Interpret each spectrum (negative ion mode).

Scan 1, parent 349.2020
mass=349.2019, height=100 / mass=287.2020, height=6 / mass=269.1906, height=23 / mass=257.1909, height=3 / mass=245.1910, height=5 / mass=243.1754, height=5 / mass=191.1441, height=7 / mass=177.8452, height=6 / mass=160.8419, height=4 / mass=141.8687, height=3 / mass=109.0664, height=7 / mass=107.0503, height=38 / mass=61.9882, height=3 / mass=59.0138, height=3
C20H29O5-; most likely C20H30O5 as [M-H]-. No structure assigned. Collision energy 27.5.
Peak assignments: m/z 59.0138 C2H3O2-; m/z 107.0503 C7H7O-; m/z 109.0664 C7H9O-; m/z 191.1441 C13H19O-; m/z 243.1754 C17H23O-; m/z 245.1910 C17H25O-; m/z 257.1909 C18H25O- (C2H4O4 lost); m/z 269.1906 C19H25O- (CH4O4 lost); m/z 287.2020 C19H27O2- (CH2O3 lost); m/z 349.2019 C20H29O5- precursor

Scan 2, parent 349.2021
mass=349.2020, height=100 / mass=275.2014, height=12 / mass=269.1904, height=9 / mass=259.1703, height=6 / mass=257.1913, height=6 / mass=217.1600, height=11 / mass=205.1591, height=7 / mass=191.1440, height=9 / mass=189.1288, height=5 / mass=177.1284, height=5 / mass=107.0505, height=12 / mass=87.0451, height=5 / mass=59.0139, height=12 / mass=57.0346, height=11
Composition C20H29O5-; not identified further. Collision energy 27.5.
Peak assignments: m/z 57.0346 C3H5O-; m/z 59.0139 C2H3O2-; m/z 87.0451 C4H7O2-; m/z 107.0505 C7H7O-; m/z 177.1284 C12H17O-; m/z 189.1288 C13H17O-; m/z 191.1440 C13H19O-; m/z 217.1600 C15H21O-; m/z 257.1913 C18H25O- (C2H4O4 lost); m/z 259.1703 C17H23O2- (C3H6O3 lost); m/z 275.2014 C18H27O2- (C2H2O3 lost); m/z 349.2020 C20H29O5- precursor

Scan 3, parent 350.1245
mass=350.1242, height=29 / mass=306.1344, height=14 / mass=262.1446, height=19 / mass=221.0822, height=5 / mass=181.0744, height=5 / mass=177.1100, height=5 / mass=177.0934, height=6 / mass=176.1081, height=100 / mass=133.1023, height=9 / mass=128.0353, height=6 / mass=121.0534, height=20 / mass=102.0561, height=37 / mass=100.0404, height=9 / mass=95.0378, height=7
C17H20NO7-; most likely C17H21NO7 as [M-H]-. No structure assigned. Collision energy 27.5.
Peak assignments: m/z 100.0404 C4H6NO2-; m/z 102.0561 C4H8NO2-; m/z 121.0534 C7H7NO-•; m/z 128.0353 C5H6NO3-; m/z 133.1023 C10H13-; m/z 176.1081 C11H14NO-; m/z 221.0822 C12H13O4-; m/z 262.1446 C15H20NO3- (C2O4 lost); m/z 306.1344 C16H20NO5- (CO2 lost); m/z 350.1242 C17H20NO7- precursor

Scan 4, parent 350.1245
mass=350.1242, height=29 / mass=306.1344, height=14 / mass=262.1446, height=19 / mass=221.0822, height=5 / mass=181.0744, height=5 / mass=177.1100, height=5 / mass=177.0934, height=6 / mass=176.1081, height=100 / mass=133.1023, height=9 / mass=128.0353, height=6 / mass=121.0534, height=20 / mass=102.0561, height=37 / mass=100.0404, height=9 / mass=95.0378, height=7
C17H20NO7-; most likely C17H21NO7 as [M-H]-. No structure assigned. Collision energy 27.5.
Peak assignments: m/z 100.0404 C4H6NO2-; m/z 102.0561 C4H8NO2-; m/z 121.0534 C7H7NO-•; m/z 128.0353 C5H6NO3-; m/z 133.1023 C10H13-; m/z 176.1081 C11H14NO-; m/z 221.0822 C12H13O4-; m/z 262.1446 C15H20NO3- (C2O4 lost); m/z 306.1344 C16H20NO5- (CO2 lost); m/z 350.1242 C17H20NO7- precursor

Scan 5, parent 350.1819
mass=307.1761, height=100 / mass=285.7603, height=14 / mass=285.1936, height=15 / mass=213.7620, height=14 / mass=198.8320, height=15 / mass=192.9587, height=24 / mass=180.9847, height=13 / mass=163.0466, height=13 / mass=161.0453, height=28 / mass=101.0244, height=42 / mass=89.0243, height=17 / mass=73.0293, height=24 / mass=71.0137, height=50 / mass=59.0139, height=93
Composition C15H28NO8-; not identified further. Collision energy 27.5.
Peak assignments: m/z 59.0139 C2H3O2-; m/z 71.0137 C3H3O2-; m/z 73.0293 C3H5O2-; m/z 89.0243 C3H5O3-; m/z 101.0244 C4H5O3-; m/z 161.0453 C6H9O5-; m/z 307.1761 C14H27O7- (HNCO lost)

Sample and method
Species named by the depositors: Sagittaria trifolia
Mass spectrometer: Q Exactive
Project: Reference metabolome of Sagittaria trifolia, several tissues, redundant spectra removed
